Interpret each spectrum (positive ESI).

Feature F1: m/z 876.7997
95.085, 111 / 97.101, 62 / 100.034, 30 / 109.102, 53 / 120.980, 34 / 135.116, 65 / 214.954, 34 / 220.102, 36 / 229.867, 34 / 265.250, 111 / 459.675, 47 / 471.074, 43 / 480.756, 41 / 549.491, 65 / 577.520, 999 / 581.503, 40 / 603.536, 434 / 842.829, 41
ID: Lipid: TG 52:2 (C55H102O6, [M+NH4]+). Retention 1691 s.
Fragment ions: 603.536: C39H71O4+ | 577.520: C37H69O4+ | 109.102: C8H13+ | 97.101: C7H13+ | 95.085: C7H11+

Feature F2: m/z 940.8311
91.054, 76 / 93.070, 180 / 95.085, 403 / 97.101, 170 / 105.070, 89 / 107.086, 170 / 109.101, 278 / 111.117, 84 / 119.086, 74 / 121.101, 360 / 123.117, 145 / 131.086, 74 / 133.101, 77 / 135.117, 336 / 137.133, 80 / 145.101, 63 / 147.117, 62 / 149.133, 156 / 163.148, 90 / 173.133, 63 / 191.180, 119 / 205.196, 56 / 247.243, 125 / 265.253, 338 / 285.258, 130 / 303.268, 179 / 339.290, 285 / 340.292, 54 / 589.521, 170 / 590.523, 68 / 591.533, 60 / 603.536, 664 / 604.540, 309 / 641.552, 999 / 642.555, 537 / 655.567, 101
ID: Level 3: TG 57:5 | C60H106O6 | [M+NH4]+. Sum composition; the individual chains are not resolved. Retention 1691 s.
Fragment ions: 655.567: C43H75O4+ | 641.552: C42H73O4+ | 603.536: C39H71O4+ | 591.533: C38H71O4+ | 589.521: C38H69O4+ | 339.290: C21H39O3+ | 303.268: C21H35O+ | 285.258: C21H33+ | 265.253: C18H33O+ | 247.243: C18H31+ | 205.196: C15H25+ | 191.180: C14H23+ | 173.133: C13H17+ | 163.148: C12H19+ | 149.133: C11H17+ | 147.117: C11H15+ | 145.101: C11H13+ | 137.133: C10H17+ | 135.117: C10H15+ | 133.101: C10H13+ | 131.086: C10H11+ | 123.117: C9H15+ | 121.101: C9H13+ | 119.086: C9H11+ | 111.117: C8H15+ | 109.101: C8H13+ | 107.086: C8H11+ | 105.070: C8H9+ | 97.101: C7H13+ | 95.085: C7H11+ | 93.070: C7H9+ | 91.054: C7H7+

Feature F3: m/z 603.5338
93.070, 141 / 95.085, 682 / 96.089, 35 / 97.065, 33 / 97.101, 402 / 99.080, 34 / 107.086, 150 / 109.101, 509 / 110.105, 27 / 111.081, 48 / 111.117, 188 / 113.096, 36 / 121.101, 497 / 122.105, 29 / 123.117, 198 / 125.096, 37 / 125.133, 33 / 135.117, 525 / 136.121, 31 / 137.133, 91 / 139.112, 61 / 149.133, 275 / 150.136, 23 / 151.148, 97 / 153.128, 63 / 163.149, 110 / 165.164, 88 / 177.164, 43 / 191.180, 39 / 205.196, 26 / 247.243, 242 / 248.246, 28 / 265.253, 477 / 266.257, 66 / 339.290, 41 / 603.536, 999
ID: Ion formula C39H71O4+; adduct and structure open. Likely class: Glycerolipids. Retention 1693 s.
Fragment ions: 603.536: precursor | 339.290: C21H39O3+ | 265.253: C18H33O+ | 247.243: C18H31+ | 191.180: C14H23+ | 177.164: C13H21+ | 165.164: C12H21+ | 163.149: C12H19+ | 153.128: C10H17O+ | 151.148: C11H19+ | 149.133: C11H17+ | 139.112: C9H15O+ | 137.133: C10H17+ | 135.117: C10H15+ | 125.133: C9H17+ | 125.096: C8H13O+ | 123.117: C9H15+ | 121.101: C9H13+ | 113.096: C7H13O+ | 111.117: C8H15+ | 111.081: C7H11O+ | 109.101: C8H13+ | 107.086: C8H11+ | 99.080: C6H11O+ | 97.101: C7H13+ | 97.065: C6H9O+ | 95.085: C7H11+ | 93.070: C7H9+

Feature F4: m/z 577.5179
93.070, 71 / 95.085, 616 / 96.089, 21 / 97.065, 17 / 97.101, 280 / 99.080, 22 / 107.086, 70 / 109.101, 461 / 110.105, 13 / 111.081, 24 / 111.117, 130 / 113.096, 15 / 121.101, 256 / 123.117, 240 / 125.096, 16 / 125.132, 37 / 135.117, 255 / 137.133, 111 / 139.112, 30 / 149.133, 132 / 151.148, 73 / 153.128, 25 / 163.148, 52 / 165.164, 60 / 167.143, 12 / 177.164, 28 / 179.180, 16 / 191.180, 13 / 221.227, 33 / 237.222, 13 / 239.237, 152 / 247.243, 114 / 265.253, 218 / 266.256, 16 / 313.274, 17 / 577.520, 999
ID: Ion formula C37H69O4+; adduct and structure open. Likely class: Glycerolipids. Retention 1695 s.
Fragment ions: 577.520: precursor | 265.253: C18H33O+ | 247.243: C18H31+ | 239.237: C16H31O+ | 221.227: C16H29+ | 177.164: C13H21+ | 165.164: C12H21+ | 163.148: C12H19+ | 153.128: C10H17O+ | 151.148: C11H19+ | 149.133: C11H17+ | 139.112: C9H15O+ | 137.133: C10H17+ | 135.117: C10H15+ | 125.132: C9H17+ | 123.117: C9H15+ | 121.101: C9H13+ | 111.117: C8H15+ | 109.101: C8H13+ | 107.086: C8H11+ | 97.101: C7H13+ | 95.085: C7H11+ | 93.070: C7H9+

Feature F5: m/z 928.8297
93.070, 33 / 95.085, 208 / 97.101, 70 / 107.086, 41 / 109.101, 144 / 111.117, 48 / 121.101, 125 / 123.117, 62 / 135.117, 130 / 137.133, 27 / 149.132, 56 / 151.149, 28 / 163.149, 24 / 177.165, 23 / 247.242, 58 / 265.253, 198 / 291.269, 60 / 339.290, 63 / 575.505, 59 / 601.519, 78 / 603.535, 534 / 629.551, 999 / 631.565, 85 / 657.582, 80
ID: Level 3: TG 56:4 | C59H106O6 | [M+NH4]+. Retention 1695 s.
Fragment ions: 657.582: C43H77O4+ | 631.565: C41H75O4+ | 629.551: C41H73O4+ | 603.535: C39H71O4+ | 601.519: C39H69O4+ | 575.505: C37H67O4+ | 339.290: C21H39O3+ | 291.269: C20H35O+ | 265.253: C18H33O+ | 247.242: C18H31+ | 149.132: C11H17+ | 135.117: C10H15+ | 123.117: C9H15+ | 121.101: C9H13+ | 111.117: C8H15+ | 109.101: C8H13+ | 107.086: C8H11+ | 97.101: C7H13+ | 95.085: C7H11+

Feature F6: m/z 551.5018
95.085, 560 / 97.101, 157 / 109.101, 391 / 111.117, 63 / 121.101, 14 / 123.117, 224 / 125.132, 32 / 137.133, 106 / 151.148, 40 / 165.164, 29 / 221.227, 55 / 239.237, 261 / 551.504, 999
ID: Ion formula C35H67O4+; adduct and structure open. Likely class: Glycerolipids. Retention 1697 s.
Fragment ions: 551.504: precursor | 239.237: C16H31O+ | 221.227: C16H29+ | 165.164: C12H21+ | 151.148: C11H19+ | 137.133: C10H17+ | 125.132: C9H17+ | 123.117: C9H15+ | 111.117: C8H15+ | 109.101: C8H13+ | 97.101: C7H13+ | 95.085: C7H11+

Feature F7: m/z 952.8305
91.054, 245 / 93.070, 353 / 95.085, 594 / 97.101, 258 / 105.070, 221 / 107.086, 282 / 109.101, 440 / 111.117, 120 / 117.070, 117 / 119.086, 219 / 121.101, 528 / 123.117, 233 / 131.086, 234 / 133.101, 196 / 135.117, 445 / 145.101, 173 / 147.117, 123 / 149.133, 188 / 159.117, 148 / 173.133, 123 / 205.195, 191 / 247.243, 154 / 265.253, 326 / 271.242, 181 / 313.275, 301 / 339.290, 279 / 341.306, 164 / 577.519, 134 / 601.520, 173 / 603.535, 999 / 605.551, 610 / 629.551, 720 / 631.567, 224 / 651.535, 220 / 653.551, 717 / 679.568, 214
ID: Level 3: TG 58:6 | C61H106O6 | [M+NH4]+. Retention 1697 s.
Fragment ions: 679.568: C45H75O4+ | 653.551: C43H73O4+ | 651.535: C43H71O4+ | 631.567: C41H75O4+ | 629.551: C41H73O4+ | 605.551: C39H73O4+ | 603.535: C39H71O4+ | 601.520: C39H69O4+ | 577.519: C37H69O4+ | 341.306: C21H41O3+ | 339.290: C21H39O3+ | 313.275: C19H37O3+ | 271.242: C20H31+ | 265.253: C18H33O+ | 247.243: C18H31+ | 205.195: C15H25+ | 173.133: C13H17+ | 159.117: C12H15+ | 149.133: C11H17+ | 147.117: C11H15+ | 145.101: C11H13+ | 135.117: C10H15+ | 133.101: C10H13+ | 131.086: C10H11+ | 123.117: C9H15+ | 121.101: C9H13+ | 119.086: C9H11+ | 117.070: C9H9+ | 111.117: C8H15+ | 109.101: C8H13+ | 107.086: C8H11+ | 105.070: C8H9+ | 97.101: C7H13+ | 95.085: C7H11+ | 93.070: C7H9+ | 91.054: C7H7+

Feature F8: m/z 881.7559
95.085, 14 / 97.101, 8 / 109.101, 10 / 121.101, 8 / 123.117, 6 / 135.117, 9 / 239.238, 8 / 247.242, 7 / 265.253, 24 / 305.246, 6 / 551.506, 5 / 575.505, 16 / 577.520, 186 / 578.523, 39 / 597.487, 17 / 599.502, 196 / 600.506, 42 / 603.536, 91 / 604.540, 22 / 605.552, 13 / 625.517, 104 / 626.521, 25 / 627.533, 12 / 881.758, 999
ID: C55H102NaO6+; most likely C55H102O6 as [M+Na]+. No structure assigned. Likely class: Glycerolipids. Retention 1698 s.
Fragment ions: 881.758: precursor | 625.517: C39H70NaO4+ | 605.552: C39H73O4+ | 603.536: C39H71O4+ | 597.487: C37H66NaO4+ | 577.520: C37H69O4+ | 575.505: C37H67O4+ | 265.253: C18H33O+ | 239.238: C16H31O+ | 135.117: C10H15+ | 121.101: C9H13+ | 109.101: C8H13+ | 97.101: C7H13+ | 95.085: C7H11+

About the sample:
Species: Homo sapiens
Mass spectrometer: LTQ Orbitrap Velos
Treatment: Ebola virus infection
Method: lipidomics LC-MS/MS positive mode, LTQ Orbitrap Velos
Extract: chloroform/methanol lipid phase (MPLEx)
Time: 24 h
Material: hepatocarcinoma cell line cells
Study: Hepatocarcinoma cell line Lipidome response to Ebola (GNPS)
Tags: omics, lipidomics, Ebola
